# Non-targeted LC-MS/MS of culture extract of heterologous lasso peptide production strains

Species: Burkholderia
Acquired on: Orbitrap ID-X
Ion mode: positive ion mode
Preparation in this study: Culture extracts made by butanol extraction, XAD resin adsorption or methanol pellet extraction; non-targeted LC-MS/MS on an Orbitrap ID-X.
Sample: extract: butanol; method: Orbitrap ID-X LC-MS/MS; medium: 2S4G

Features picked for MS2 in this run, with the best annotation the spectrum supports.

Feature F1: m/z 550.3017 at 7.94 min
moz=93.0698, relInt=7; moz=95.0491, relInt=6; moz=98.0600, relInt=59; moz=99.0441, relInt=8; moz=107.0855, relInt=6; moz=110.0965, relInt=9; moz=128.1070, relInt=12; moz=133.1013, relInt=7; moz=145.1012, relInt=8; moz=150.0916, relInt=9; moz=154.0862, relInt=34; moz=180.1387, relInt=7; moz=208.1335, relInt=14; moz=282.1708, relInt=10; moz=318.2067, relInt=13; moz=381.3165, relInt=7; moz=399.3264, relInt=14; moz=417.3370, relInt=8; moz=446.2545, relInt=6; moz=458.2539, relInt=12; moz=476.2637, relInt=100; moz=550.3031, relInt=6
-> C29H44NO9+; most likely C29H43NO9 as [M+H]+. No structure assigned.
Fragment ions: 550.3031 C29H44NO9+ (precursor) | 476.2637 C26H38NO7+ (loss of C3H6O2) | 458.2539 C26H36NO6+ (loss of C3H8O3) | 446.2545 C25H36NO6+ | 399.3264 C27H43O2+ | 381.3165 C27H41O+ | 318.2067 C19H28NO3+ | 282.1708 C15H24NO4+ | 208.1335 C12H18NO2+ | 180.1387 C11H18NO+ | 154.0862 C8H12NO2+ | 150.0916 C9H12NO+ | 145.1012 C11H13+ | 133.1013 C10H13+ | 128.1070 C7H14NO+ | 110.0965 C7H12N+ | 107.0855 C8H11+ | 99.0441 C5H7O2+ | 98.0600 C5H8NO+ | 95.0491 C6H7O+ | 93.0698 C7H9+
Possible structures for C29H43NO9 [M+H]+ (probability): COC(=O)CC1CC2(CO2)C(O)C(C=CC(C)=CCC2OC(C)C(NC(=O)C=CC(C)OC(C)=O)CC2C)O1, p=12% | CCC(=O)OC(C)C=CC(=O)NC1CC(C)C(CC=C(C)C=CC2OC(CC(=O)O)CC3(CO3)C2O)OC1C (in silico), p=8% | COC1CC2(CO2)C(OC(C)=O)C(C=CC(C)=CCC2OC(C)C(NC(=O)C=CC(C)OC(C)=O)CC2C)O1, p=4% | other, p=76%

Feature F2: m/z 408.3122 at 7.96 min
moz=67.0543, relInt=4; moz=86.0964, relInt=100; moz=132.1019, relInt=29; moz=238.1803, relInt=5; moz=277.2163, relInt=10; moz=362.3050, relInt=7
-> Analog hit: FA 16:2 amide of leucine | [M+H]+ | delta +42.0106 | +C2H2O. That gives C24H41NO4 ([M+H]+). The link is tentative.
Fragment ions: 362.3050 C23H40NO2+ (loss of CH2O2) | 277.2163 C18H29O2+ | 132.1019 C6H14NO2+ | 86.0964 C5H12N+ | 67.0543 C5H7+

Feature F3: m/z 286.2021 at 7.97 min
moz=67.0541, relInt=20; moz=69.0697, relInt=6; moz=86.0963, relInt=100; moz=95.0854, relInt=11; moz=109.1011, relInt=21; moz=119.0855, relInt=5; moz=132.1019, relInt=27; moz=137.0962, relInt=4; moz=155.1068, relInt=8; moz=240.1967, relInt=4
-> Level 3: related to the [M+H]+ ion of 3-hydroxydecanoyl leucine, CCCCCCCC(O)CC(=O)NC(CC(C)C)C(=O)O, with -CH4 (-16.0313 Da). Formula C15H27NO4, [M+H]+. The formula is firmer than the structure.
Fragment ions: 240.1967 C14H26NO2+ (loss of CH2O2) | 137.0962 C9H13O+ | 132.1019 C6H14NO2+ | 119.0855 C9H11+ | 109.1011 C8H13+ | 95.0854 C7H11+ | 86.0963 C5H12N+ | 69.0697 C5H9+ | 67.0541 C5H7+

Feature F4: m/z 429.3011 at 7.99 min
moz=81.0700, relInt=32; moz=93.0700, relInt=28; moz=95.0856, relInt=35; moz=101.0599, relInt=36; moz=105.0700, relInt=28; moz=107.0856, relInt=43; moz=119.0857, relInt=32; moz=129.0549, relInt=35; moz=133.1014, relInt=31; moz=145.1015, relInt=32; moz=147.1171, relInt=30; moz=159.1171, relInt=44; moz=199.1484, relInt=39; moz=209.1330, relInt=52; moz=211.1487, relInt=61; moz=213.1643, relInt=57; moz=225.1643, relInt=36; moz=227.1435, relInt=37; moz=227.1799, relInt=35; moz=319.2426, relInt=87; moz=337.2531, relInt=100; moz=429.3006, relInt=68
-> The ion is C27H41O4+.
Fragment ions: 429.3006 C27H41O4+ (precursor) | 337.2531 C24H33O+ (loss of C3H8O3) | 319.2426 C24H31+ | 227.1799 C17H23+ | 227.1435 C16H19O+ | 225.1643 C17H21+ | 213.1643 C16H21+ | 211.1487 C16H19+ | 209.1330 C16H17+ | 199.1484 C15H19+ | 159.1171 C12H15+ | 147.1171 C11H15+ | 145.1015 C11H13+ | 133.1014 C10H13+ | 129.0549 C6H9O3+ | 119.0857 C9H11+ | 107.0856 C8H11+ | 105.0700 C8H9+ | 101.0599 C5H9O2+ | 95.0856 C7H11+ | 93.0700 C7H9+ | 81.0700 C6H9+

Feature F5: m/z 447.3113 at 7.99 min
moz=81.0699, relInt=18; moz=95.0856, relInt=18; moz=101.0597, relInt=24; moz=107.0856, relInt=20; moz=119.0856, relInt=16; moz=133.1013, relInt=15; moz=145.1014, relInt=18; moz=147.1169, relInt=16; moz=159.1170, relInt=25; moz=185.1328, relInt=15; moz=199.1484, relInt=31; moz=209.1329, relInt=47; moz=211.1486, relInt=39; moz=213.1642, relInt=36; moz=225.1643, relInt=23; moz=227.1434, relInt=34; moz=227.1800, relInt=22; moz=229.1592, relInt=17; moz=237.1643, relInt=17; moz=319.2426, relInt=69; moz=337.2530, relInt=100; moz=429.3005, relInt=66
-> The ion is C27H43O5+. Class: Steroids and steroid derivatives.
Fragment ions: 429.3005 C27H41O4+ (loss of H2O) | 337.2530 C24H33O+ | 319.2426 C24H31+ | 237.1643 C18H21+ | 229.1592 C16H21O+ | 227.1800 C17H23+ | 227.1434 C16H19O+ | 225.1643 C17H21+ | 213.1642 C16H21+ | 211.1486 C16H19+ | 209.1329 C16H17+ | 199.1484 C15H19+ | 185.1328 C14H17+ | 159.1170 C12H15+ | 147.1169 C11H15+ | 145.1014 C11H13+ | 133.1013 C10H13+ | 119.0856 C9H11+ | 107.0856 C8H11+ | 101.0597 C5H9O2+ | 95.0856 C7H11+ | 81.0699 C6H9+

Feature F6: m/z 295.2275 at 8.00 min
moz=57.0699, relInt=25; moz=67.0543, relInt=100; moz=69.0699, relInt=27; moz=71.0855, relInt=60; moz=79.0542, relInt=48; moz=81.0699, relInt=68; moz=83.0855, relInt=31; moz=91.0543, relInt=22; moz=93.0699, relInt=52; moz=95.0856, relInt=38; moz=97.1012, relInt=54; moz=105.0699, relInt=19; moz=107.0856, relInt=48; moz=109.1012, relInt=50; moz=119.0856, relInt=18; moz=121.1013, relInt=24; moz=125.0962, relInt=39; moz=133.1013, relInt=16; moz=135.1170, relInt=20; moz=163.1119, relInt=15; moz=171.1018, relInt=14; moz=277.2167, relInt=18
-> The ion is C18H31O3+.
Fragment ions: 277.2167 C18H29O2+ (loss of H2O) | 171.1018 C9H15O3+ | 163.1119 C11H15O+ | 135.1170 C10H15+ | 133.1013 C10H13+ | 125.0962 C8H13O+ | 121.1013 C9H13+ | 119.0856 C9H11+ | 109.1012 C8H13+ | 107.0856 C8H11+ | 105.0699 C8H9+ | 97.1012 C7H13+ | 95.0856 C7H11+ | 93.0699 C7H9+ | 91.0543 C7H7+ | 83.0855 C6H11+ | 81.0699 C6H9+ | 79.0542 C6H7+ | 71.0855 C5H11+ | 69.0699 C5H9+ | 67.0543 C5H7+ | 57.0699 C4H9+

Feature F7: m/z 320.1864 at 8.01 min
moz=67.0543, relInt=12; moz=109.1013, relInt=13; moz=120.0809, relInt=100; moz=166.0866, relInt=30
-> The ion is C18H26NO4+.
Fragment ions: 166.0866 C9H12NO2+ | 120.0809 C8H10N+ | 109.1013 C8H13+ | 67.0543 C5H7+

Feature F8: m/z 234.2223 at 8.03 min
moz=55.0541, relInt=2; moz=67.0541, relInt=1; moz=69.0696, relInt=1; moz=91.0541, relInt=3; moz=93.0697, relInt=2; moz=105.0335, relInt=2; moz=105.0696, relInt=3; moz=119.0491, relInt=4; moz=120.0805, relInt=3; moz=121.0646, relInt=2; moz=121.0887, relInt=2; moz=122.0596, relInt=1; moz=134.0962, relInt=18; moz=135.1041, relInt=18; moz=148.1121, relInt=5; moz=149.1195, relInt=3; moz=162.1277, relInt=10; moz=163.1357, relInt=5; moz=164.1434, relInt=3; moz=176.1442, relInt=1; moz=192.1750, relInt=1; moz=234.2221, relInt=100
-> The ion is C16H28N+. Class: Pyridines and derivatives.
Fragment ions: 234.2221 C16H28N+ (precursor) | 192.1750 C13H22N+ (loss of C3H6) | 176.1442 C12H18N+ (loss of C4H10) | 164.1434 C11H18N+ (loss of C5H10) | 163.1357 C11H17N+• | 162.1277 C11H16N+ (loss of C5H12) | 149.1195 C10H15N+• | 148.1121 C10H14N+ (loss of C6H14) | 135.1041 C9H13N+• | 134.0962 C9H12N+ | 120.0805 C8H10N+ | 105.0696 C8H9+ | 93.0697 C7H9+ | 91.0541 C7H7+ | 69.0696 C5H9+ | 67.0541 C5H7+ | 55.0541 C4H7+

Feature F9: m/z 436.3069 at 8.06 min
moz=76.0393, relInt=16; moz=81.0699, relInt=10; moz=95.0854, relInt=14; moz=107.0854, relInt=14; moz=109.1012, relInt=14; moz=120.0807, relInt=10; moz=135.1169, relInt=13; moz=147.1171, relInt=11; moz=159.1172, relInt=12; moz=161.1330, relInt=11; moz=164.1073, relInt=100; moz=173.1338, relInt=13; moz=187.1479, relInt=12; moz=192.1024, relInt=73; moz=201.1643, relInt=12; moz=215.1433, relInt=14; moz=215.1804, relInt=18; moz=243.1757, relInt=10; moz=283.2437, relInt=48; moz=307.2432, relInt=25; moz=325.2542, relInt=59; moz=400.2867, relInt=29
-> C25H42NO5+; most likely C25H41NO5 as [M+H]+. No structure assigned.
Fragment ions: 325.2542 C23H33O+ | 307.2432 C23H31+ | 215.1804 C16H23+ | 215.1433 C15H19O+ | 201.1643 C15H21+ | 192.1024 C11H14NO2+ | 187.1479 C14H19+ | 164.1073 C10H14NO+ | 161.1330 C12H17+ | 159.1172 C12H15+ | 147.1171 C11H15+ | 135.1169 C10H15+ | 120.0807 C8H10N+ | 109.1012 C8H13+ | 107.0854 C8H11+ | 95.0854 C7H11+ | 81.0699 C6H9+ | 76.0393 C2H6NO2+

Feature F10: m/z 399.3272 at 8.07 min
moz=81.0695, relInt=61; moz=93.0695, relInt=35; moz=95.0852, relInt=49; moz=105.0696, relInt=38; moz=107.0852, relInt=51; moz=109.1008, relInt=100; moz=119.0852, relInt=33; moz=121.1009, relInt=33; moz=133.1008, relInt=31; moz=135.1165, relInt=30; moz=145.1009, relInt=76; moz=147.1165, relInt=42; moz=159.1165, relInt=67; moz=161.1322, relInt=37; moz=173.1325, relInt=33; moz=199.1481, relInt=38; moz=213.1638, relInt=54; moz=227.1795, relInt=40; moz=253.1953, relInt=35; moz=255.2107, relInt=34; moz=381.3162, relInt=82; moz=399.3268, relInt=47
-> The ion is C27H43O2+.
Fragment ions: 399.3268 C27H43O2+ (precursor) | 381.3162 C27H41O+ (loss of H2O) | 255.2107 C19H27+ | 253.1953 C19H25+ | 227.1795 C17H23+ | 213.1638 C16H21+ | 199.1481 C15H19+ | 173.1325 C13H17+ | 161.1322 C12H17+ | 159.1165 C12H15+ | 147.1165 C11H15+ | 145.1009 C11H13+ | 135.1165 C10H15+ | 133.1008 C10H13+ | 121.1009 C9H13+ | 119.0852 C9H11+ | 109.1008 C8H13+ | 107.0852 C8H11+ | 105.0696 C8H9+ | 95.0852 C7H11+ | 93.0695 C7H9+ | 81.0695 C6H9+

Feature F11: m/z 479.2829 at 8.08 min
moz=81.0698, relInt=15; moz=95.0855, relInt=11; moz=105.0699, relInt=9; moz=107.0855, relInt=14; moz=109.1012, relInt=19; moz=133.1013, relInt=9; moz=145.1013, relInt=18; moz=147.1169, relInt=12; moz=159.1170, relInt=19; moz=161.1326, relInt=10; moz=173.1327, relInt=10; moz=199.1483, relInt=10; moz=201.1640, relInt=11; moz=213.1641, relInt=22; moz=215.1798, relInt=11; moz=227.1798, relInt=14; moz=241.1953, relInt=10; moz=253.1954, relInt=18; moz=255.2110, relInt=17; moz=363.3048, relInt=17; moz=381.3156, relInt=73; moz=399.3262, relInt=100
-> The ion is C27H43O5S+.
Fragment ions: 399.3262 C27H43O2+ (loss of SO3) | 381.3156 C27H41O+ (loss of H2O4S) | 255.2110 C19H27+ | 253.1954 C19H25+ | 241.1953 C18H25+ | 227.1798 C17H23+ | 215.1798 C16H23+ | 213.1641 C16H21+ | 201.1640 C15H21+ | 199.1483 C15H19+ | 173.1327 C13H17+ | 161.1326 C12H17+ | 159.1170 C12H15+ | 147.1169 C11H15+ | 145.1013 C11H13+ | 133.1013 C10H13+ | 109.1012 C8H13+ | 107.0855 C8H11+ | 105.0699 C8H9+ | 95.0855 C7H11+ | 81.0698 C6H9+

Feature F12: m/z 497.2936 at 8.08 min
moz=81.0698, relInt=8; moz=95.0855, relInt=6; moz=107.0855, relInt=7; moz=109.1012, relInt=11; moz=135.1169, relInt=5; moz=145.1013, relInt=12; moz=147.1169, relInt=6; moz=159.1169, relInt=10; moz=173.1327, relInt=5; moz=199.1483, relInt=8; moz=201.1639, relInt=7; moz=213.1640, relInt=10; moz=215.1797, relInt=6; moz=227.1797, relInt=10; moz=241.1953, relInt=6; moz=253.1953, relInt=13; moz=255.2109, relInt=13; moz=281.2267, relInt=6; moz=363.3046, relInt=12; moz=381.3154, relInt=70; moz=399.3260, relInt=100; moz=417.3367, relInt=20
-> The ion is C27H45O6S+.
Fragment ions: 417.3367 C27H45O3+ (loss of SO3) | 399.3260 C27H43O2+ (loss of H2O4S) | 281.2267 C21H29+ | 255.2109 C19H27+ | 253.1953 C19H25+ | 241.1953 C18H25+ | 227.1797 C17H23+ | 215.1797 C16H23+ | 213.1640 C16H21+ | 201.1639 C15H21+ | 199.1483 C15H19+ | 173.1327 C13H17+ | 159.1169 C12H15+ | 147.1169 C11H15+ | 145.1013 C11H13+ | 135.1169 C10H15+ | 109.1012 C8H13+ | 107.0855 C8H11+ | 95.0855 C7H11+ | 81.0698 C6H9+

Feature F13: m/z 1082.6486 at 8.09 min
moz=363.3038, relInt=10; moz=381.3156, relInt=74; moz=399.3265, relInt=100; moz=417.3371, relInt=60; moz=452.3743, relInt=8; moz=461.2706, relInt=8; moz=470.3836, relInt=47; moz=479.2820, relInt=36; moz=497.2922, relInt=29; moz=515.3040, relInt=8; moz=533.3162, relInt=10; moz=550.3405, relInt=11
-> C54H100NO16S2+; most likely C27H48O8S as [2M+NH4]+. No structure assigned. Class: Steroids and steroid derivatives. Another ion of the same compound would help confirm this.
Fragment ions: 515.3040 C27H47O7S+ | 452.3743 C27H50NO4+ | 417.3371 C27H45O3+ | 399.3265 C27H43O2+ | 381.3156 C27H41O+ | 363.3038 C27H39+

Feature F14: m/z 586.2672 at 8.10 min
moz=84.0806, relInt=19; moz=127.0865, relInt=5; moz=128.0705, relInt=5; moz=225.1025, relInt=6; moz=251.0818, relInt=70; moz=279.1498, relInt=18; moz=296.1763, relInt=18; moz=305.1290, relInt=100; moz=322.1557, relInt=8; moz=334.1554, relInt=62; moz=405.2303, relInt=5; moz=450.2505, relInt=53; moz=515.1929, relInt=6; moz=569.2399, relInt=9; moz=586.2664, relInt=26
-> C32H36N5O6+; most likely C32H35N5O6 as [M+H]+. No structure assigned.
Fragment ions: 586.2664 C32H36N5O6+ (precursor) | 569.2399 C32H33N4O6+ (loss of NH3) | 515.1929 C28H27N4O6+ (loss of C4H9N) | 450.2505 C25H32N5O3+ | 334.1554 C20H20N3O2+ | 322.1557 C19H20N3O2+ | 305.1290 C19H17N2O2+ | 296.1763 C18H22N3O+ | 279.1498 C18H19N2O+ | 251.0818 C15H11N2O2+ | 225.1025 C14H13N2O+ | 128.0705 C6H10NO2+ | 127.0865 C6H11N2O+ | 84.0806 C5H10N+

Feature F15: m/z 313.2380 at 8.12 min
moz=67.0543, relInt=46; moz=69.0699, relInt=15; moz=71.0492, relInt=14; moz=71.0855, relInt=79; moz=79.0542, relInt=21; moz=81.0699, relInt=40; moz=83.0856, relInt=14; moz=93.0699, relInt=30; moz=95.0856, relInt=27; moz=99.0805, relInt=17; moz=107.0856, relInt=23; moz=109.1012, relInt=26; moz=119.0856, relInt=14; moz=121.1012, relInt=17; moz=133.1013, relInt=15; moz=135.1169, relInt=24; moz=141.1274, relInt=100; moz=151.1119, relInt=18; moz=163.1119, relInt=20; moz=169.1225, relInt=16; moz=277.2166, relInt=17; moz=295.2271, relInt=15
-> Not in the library, but it fragments like FA 18:3;O offset by +18.0106 = +H2O. Ion formula C18H33O4+. Most simply water added: a hydrated form, or a less dehydrated ion of the same compound, position undetermined. Treat the relationship as a lead only.
Fragment ions: 295.2271 C18H31O3+ (loss of H2O) | 277.2166 C18H29O2+ (loss of 2 H2O) | 169.1225 C10H17O2+ | 163.1119 C11H15O+ | 151.1119 C10H15O+ | 141.1274 C9H17O+ | 135.1169 C10H15+ | 133.1013 C10H13+ | 121.1012 C9H13+ | 119.0856 C9H11+ | 109.1012 C8H13+ | 107.0856 C8H11+ | 99.0805 C6H11O+ | 95.0856 C7H11+ | 93.0699 C7H9+ | 83.0856 C6H11+ | 81.0699 C6H9+ | 79.0542 C6H7+ | 71.0855 C5H11+ | 71.0492 C4H7O+ | 69.0699 C5H9+ | 67.0543 C5H7+

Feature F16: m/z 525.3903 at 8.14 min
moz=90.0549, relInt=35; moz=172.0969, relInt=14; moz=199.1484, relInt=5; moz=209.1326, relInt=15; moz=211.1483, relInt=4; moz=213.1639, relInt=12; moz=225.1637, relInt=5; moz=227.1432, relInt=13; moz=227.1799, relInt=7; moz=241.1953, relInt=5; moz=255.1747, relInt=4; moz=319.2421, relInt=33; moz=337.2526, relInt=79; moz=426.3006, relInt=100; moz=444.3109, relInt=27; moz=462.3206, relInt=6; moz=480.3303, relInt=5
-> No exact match. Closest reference: Cholylsarcosine, CC(CCC(=O)N(C)CC(=O)O)C1CCC2C3C(O)CC4CC(O)CCC4(C)C3CC(O)C12C ([M+NH4]+ 497.3585), shifted by +28.0313 (+C2H4). That gives C29H49NO6 ([M+NH4]+). Treat the relationship as a lead only.
Fragment ions: 480.3303 C27H46NO6+ (loss of C2H7N) | 462.3206 C27H44NO5+ (loss of C2H9NO) | 444.3109 C27H42NO4+ (loss of C2H11NO2) | 426.3006 C27H40NO3+ (loss of C2H13NO3) | 255.1747 C18H23O+ | 241.1953 C18H25+ | 227.1432 C16H19O+ | 213.1639 C16H21+ | 209.1326 C16H17+ | 199.1484 C15H19+ | 172.0969 C8H14NO3+ | 90.0549 C3H8NO2+

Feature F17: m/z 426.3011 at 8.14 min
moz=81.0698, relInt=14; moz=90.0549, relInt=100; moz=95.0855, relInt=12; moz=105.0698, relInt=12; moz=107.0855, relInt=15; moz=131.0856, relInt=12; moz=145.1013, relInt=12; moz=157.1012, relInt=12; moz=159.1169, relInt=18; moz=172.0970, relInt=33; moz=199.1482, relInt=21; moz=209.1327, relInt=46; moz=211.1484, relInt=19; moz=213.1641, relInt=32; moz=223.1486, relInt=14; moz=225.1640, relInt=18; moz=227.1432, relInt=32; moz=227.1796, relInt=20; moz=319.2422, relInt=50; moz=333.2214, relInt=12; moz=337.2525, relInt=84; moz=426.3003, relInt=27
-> Level 3: related to the [M+H-2H2O]+ ion of Ala-DCA, CC(NC(=O)CCC(C)C1CCC2C3CCC4CC(O)CCC4(C)C3CC(O)C12C)C(=O)O, with -H2 (-2.0157 Da). Ion formula C27H40NO3+. The formula is firmer than the structure. May be an in-source fragment of F16.
Fragment ions: 426.3003 C27H40NO3+ (precursor) | 337.2525 C24H33O+ (loss of C3H7NO2) | 319.2422 C24H31+ | 227.1796 C17H23+ | 227.1432 C16H19O+ | 225.1640 C17H21+ | 223.1486 C17H19+ | 213.1641 C16H21+ | 211.1484 C16H19+ | 209.1327 C16H17+ | 199.1482 C15H19+ | 172.0970 C8H14NO3+ | 159.1169 C12H15+ | 157.1012 C12H13+ | 145.1013 C11H13+ | 131.0856 C10H11+ | 107.0855 C8H11+ | 105.0698 C8H9+ | 95.0855 C7H11+ | 90.0549 C3H8NO2+ | 81.0698 C6H9+

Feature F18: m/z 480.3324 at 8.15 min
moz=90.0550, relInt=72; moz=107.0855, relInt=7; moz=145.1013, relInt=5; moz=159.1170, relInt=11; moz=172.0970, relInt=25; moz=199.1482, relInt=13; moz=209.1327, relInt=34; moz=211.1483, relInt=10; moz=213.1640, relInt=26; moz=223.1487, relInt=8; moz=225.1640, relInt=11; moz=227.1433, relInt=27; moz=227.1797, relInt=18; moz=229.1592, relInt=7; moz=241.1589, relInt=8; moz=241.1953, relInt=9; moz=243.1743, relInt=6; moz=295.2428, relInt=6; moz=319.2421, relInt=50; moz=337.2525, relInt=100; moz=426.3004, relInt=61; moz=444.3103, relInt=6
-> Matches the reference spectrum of Ala-CA. Formula C27H45NO6, ion [M+H]+, structure CC(NC(=O)CCC(C)C1CCC2C3C(O)CC4CC(O)CCC4(C)C3CC(O)C12C)C(=O)O.
Fragment ions: 444.3103 C27H42NO4+ (loss of 2 H2O) | 426.3004 C27H40NO3+ (loss of 3 H2O) | 337.2525 C24H33O+ | 319.2421 C24H31+ | 243.1743 C17H23O+ | 241.1953 C18H25+ | 241.1589 C17H21O+ | 229.1592 C16H21O+ | 227.1797 C17H23+ | 227.1433 C16H19O+ | 225.1640 C17H21+ | 223.1487 C17H19+ | 213.1640 C16H21+ | 211.1483 C16H19+ | 209.1327 C16H17+ | 199.1482 C15H19+ | 172.0970 C8H14NO3+ | 159.1170 C12H15+ | 145.1013 C11H13+ | 107.0855 C8H11+ | 90.0550 C3H8NO2+

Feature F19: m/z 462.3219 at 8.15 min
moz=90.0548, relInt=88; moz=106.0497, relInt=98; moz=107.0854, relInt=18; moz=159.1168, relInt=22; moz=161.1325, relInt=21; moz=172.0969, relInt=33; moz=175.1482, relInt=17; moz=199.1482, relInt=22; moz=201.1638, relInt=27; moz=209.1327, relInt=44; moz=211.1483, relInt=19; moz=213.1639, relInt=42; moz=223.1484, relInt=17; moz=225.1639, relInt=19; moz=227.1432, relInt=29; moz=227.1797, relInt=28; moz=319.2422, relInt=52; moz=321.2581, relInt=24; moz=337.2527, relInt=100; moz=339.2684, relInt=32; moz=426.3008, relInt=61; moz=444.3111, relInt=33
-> The ion is C27H44NO5+.
Fragment ions: 444.3111 C27H42NO4+ (loss of H2O) | 426.3008 C27H40NO3+ (loss of 2 H2O) | 339.2684 C24H35O+ | 337.2527 C24H33O+ | 321.2581 C24H33+ | 319.2422 C24H31+ | 227.1797 C17H23+ | 227.1432 C16H19O+ | 225.1639 C17H21+ | 223.1484 C17H19+ | 213.1639 C16H21+ | 211.1483 C16H19+ | 209.1327 C16H17+ | 201.1638 C15H21+ | 199.1482 C15H19+ | 175.1482 C13H19+ | 172.0969 C8H14NO3+ | 161.1325 C12H17+ | 159.1168 C12H15+ | 107.0854 C8H11+ | 106.0497 C3H8NO3+ | 90.0548 C3H8NO2+

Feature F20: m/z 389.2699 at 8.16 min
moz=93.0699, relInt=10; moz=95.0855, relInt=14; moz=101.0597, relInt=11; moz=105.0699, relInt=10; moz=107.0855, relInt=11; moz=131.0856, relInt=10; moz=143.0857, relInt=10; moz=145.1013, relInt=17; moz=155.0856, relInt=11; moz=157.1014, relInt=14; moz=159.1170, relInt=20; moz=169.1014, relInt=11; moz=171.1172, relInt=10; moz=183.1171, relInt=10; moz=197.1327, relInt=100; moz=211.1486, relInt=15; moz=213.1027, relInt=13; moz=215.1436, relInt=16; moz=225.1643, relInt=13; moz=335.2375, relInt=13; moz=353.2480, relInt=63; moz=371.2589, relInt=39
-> The ion is C24H37O4+.
Fragment ions: 371.2589 C24H35O3+ (loss of H2O) | 353.2480 C24H33O2+ (loss of 2 H2O) | 335.2375 C24H31O+ (loss of 3 H2O) | 225.1643 C17H21+ | 215.1436 C15H19O+ | 211.1486 C16H19+ | 197.1327 C15H17+ | 183.1171 C14H15+ | 171.1172 C13H15+ | 169.1014 C13H13+ | 159.1170 C12H15+ | 157.1014 C12H13+ | 155.0856 C12H11+ | 145.1013 C11H13+ | 143.0857 C11H11+ | 131.0856 C10H11+ | 107.0855 C8H11+ | 105.0699 C8H9+ | 101.0597 C5H9O2+ | 95.0855 C7H11+ | 93.0699 C7H9+

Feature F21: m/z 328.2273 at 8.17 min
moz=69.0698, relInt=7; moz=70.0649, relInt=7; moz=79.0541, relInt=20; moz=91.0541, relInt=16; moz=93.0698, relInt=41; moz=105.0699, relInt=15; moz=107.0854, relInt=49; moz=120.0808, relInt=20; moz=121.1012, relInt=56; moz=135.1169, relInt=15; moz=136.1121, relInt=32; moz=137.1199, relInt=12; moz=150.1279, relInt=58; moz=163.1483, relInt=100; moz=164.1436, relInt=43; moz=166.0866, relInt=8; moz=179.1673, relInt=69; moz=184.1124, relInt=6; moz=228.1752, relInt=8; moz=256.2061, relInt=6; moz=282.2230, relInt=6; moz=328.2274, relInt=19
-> C21H30NO2+; most likely C21H29NO2 as [M+H]+. No structure assigned.
Fragment ions: 328.2274 C21H30NO2+ (precursor) | 282.2230 C20H28N+ (loss of CH2O2) | 256.2061 C18H26N+ (loss of C3H4O2) | 228.1752 C16H22N+ | 184.1124 C13H14N+ | 166.0866 C9H12NO2+ | 164.1436 C11H18N+ | 163.1483 C12H19+ | 150.1279 C10H16N+ | 136.1121 C9H14N+ | 135.1169 C10H15+ | 121.1012 C9H13+ | 120.0808 C8H10N+ | 107.0854 C8H11+ | 105.0699 C8H9+ | 93.0698 C7H9+ | 91.0541 C7H7+ | 79.0541 C6H7+ | 70.0649 C4H8N+ | 69.0698 C5H9+

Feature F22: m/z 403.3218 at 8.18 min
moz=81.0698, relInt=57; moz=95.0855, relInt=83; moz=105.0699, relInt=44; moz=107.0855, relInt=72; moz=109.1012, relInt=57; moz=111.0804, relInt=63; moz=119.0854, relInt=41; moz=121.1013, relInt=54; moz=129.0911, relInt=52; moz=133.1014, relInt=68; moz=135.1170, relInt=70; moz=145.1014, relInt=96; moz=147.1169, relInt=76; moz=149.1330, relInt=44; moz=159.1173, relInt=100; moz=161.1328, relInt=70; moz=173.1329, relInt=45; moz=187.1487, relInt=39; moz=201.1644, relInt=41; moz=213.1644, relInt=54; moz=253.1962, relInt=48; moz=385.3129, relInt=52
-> The ion is C26H43O3+.
Fragment ions: 213.1644 C16H21+ | 201.1644 C15H21+ | 187.1487 C14H19+ | 173.1329 C13H17+ | 161.1328 C12H17+ | 159.1173 C12H15+ | 149.1330 C11H17+ | 147.1169 C11H15+ | 145.1014 C11H13+ | 135.1170 C10H15+ | 133.1014 C10H13+ | 129.0911 C7H13O2+ | 121.1013 C9H13+ | 119.0854 C9H11+ | 111.0804 C7H11O+ | 109.1012 C8H13+ | 107.0855 C8H11+ | 105.0699 C8H9+ | 95.0855 C7H11+ | 81.0698 C6H9+

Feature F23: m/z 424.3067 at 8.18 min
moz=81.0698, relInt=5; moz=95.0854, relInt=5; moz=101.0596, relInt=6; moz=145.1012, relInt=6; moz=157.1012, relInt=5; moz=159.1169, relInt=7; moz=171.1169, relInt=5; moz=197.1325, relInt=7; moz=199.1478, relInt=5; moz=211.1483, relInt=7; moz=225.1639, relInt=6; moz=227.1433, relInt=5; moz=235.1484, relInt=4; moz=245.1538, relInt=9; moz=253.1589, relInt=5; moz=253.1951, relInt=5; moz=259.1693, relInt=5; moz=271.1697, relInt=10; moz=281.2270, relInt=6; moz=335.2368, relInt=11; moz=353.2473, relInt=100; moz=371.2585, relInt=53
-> The ion is C24H42NO5+. Class: Steroids and steroid derivatives.
Fragment ions: 371.2585 C24H35O3+ (loss of 2 H2O + NH3) | 353.2473 C24H33O2+ (loss of H9NO3) | 335.2368 C24H31O+ (loss of H11NO4) | 281.2270 C21H29+ | 227.1433 C16H19O+ | 225.1639 C17H21+ | 211.1483 C16H19+ | 199.1478 C15H19+ | 197.1325 C15H17+ | 171.1169 C13H15+ | 159.1169 C12H15+ | 157.1012 C12H13+ | 145.1012 C11H13+ | 101.0596 C5H9O2+ | 95.0854 C7H11+ | 81.0698 C6H9+

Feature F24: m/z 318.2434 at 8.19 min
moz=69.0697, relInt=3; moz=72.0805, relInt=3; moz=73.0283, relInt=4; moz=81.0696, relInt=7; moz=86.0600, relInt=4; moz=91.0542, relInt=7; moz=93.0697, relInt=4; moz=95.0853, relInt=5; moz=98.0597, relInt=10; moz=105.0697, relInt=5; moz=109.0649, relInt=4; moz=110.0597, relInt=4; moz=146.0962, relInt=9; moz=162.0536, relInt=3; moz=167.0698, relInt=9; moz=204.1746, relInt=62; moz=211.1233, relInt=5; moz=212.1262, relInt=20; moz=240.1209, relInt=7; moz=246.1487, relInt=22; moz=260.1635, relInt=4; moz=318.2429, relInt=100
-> The ion is C20H32NO2+.
Fragment ions: 318.2429 C20H32NO2+ (precursor) | 246.1487 C15H20NO2+ (loss of C5H12) | 204.1746 C14H22N+ | 146.0962 C10H12N+ | 110.0597 C6H8NO+ | 109.0649 C7H9O+ | 105.0697 C8H9+ | 98.0597 C5H8NO+ | 95.0853 C7H11+ | 93.0697 C7H9+ | 91.0542 C7H7+ | 86.0600 C4H8NO+ | 81.0696 C6H9+ | 73.0283 C3H5O2+ | 72.0805 C4H10N+ | 69.0697 C5H9+

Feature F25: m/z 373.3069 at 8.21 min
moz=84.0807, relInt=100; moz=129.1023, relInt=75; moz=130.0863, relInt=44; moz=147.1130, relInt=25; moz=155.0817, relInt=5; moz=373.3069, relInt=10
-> C20H41N2O4+; most likely C20H40N2O4 as [M+H]+. No structure assigned.
Fragment ions: 373.3069 C20H41N2O4+ (precursor) | 155.0817 C7H11N2O2+ | 147.1130 C6H15N2O2+ | 130.0863 C6H12NO2+ | 129.1023 C6H13N2O+ | 84.0807 C5H10N+
Possible structures for C20H40N2O4 [M+H]+ (probability): 3-hydroxytetradecanoyl lysine, CCCCCCCCCCCC(O)CC(=O)NC(CCCCN)C(=O)O (in silico), p=12% | other, p=88%
